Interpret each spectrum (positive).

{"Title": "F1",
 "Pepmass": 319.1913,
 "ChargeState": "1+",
 "data": [[95.0864, 48, "C7H11+"], [107.0863, 51, "C8H11+"], [109.1019, 47, "C8H13+"], [119.0861, 40, "C9H11+"], [121.1017, 48], [123.0810, 38], [171.1170, 43, "C13H15+"], [199.1127, 43, "C14H15O+"], [219.1750, 85, "C15H23O+"], [259.1325, 60, "C16H19O3+ (C3H8O lost)"], [259.1701, 38, "C17H23O2+ (C2H4O2 lost)"], [273.1859, 41, "C18H25O2+ (CH2O2 lost)"], [301.1809, 45, "C19H25O3+ (H2O lost)"], [319.1914, 100, "precursor"]]}
Ion formula C19H27O4+; adduct and structure open. Retention 592 s.

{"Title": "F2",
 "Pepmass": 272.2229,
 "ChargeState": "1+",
 "data": [[67.0541, 17, "C5H7+"], [81.0695, 21, "C6H9+"], [95.0850, 24, "C7H11+"], [111.0434, 26], [121.1018, 37], [125.0602, 28, "C7H9O2+"], [135.1172, 29, "C10H15+"], [145.1016, 23, "C11H13+"], [163.1122, 86], [177.1643, 20, "C13H21+ (C2H9NO3 lost)"], [194.1910, 18, "C13H24N+ (C2H6O3 lost)"], [195.1385, 34, "C12H19O2+ (C3H11NO lost)"], [209.1175, 19], [240.1964, 100, "C14H26NO2+ (CH4O lost)"]]}
Ion formula C15H30NO3+; adduct and structure open. Retention 592 s.

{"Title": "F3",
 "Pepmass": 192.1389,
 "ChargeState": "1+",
 "data": [[81.0708, 11, "C6H9+"], [91.0550, 15, "C7H7+"], [95.0864, 11, "C7H11+ (C5H7NO lost)"], [105.0706, 24, "C8H9+ (C4H9NO lost)"], [107.0863, 12, "C8H11+ (C4H7NO lost)"], [109.0655, 12, "C7H9O+ (C5H9N lost)"], [119.0498, 100, "C8H7O+ (C4H11N lost)"], [119.0861, 25, "C9H11+ (C3H7NO lost)"], [133.1017, 21], [147.1172, 83, "C11H15+ (CH3NO lost)"], [149.0966, 15, "C10H13O+ (C2H5N lost)"], [165.1279, 29, "C11H17O+ (HCN lost)"], [175.1123, 23, "C12H15O+ (NH3 lost)"], [192.1386, 89, "precursor"]]}
Ion formula C12H18NO+; adduct and structure open. Retention 586 s.

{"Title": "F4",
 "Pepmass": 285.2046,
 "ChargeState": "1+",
 "data": [[57.0710, 5, "C4H9+"], [69.0709, 7, "C5H9+"], [81.0708, 8, "C6H9+"], [83.0865, 5, "C6H11+"], [95.0863, 9, "C7H11+"], [107.0864, 5, "C8H11+"], [109.1019, 6, "C8H13+"], [119.0861, 5, "C9H11+"], [121.1019, 6], [123.0810, 6], [133.1016, 5], [225.1301, 7], [239.1429, 5], [285.2056, 100, "precursor"]]}
C14H30NaO4+; most likely C14H30O4 as [M+Na]+. No structure assigned. Class: Organooxygen compounds. Another ion of the same compound would help confirm this. Retention 588 s.

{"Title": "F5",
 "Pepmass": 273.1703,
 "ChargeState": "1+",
 "data": [[67.0552, 24, "C5H7+"], [81.0708, 22, "C6H9+"], [85.0657, 21, "C5H9O+"], [95.0864, 20, "C7H11+"], [111.0448, 34, "C6H7O2+"], [121.1018, 40], [125.0603, 35, "C7H9O2+"], [135.1173, 37, "C10H15+"], [145.1016, 26, "C11H13+"], [163.1122, 100, "C11H15O+"], [191.1071, 16, "C12H15O2+ (C2H10O3 lost)"], [195.1385, 35, "C12H19O2+ (C2H6O3 lost)"], [209.1176, 22, "C12H17O3+ (C2H8O2 lost)"], [240.1963, 37]]}
C14H25O5+; most likely C14H24O5 as [M+H]+. No structure assigned. Retention 590 s.

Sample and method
Listed for the study as a whole: Synechococcus, environmental samples
MS platform: Q Exactive
Method: Pos mode, MS2
Project: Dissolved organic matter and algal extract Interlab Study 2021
Tags: Marine water, Phytoplankton
Accession: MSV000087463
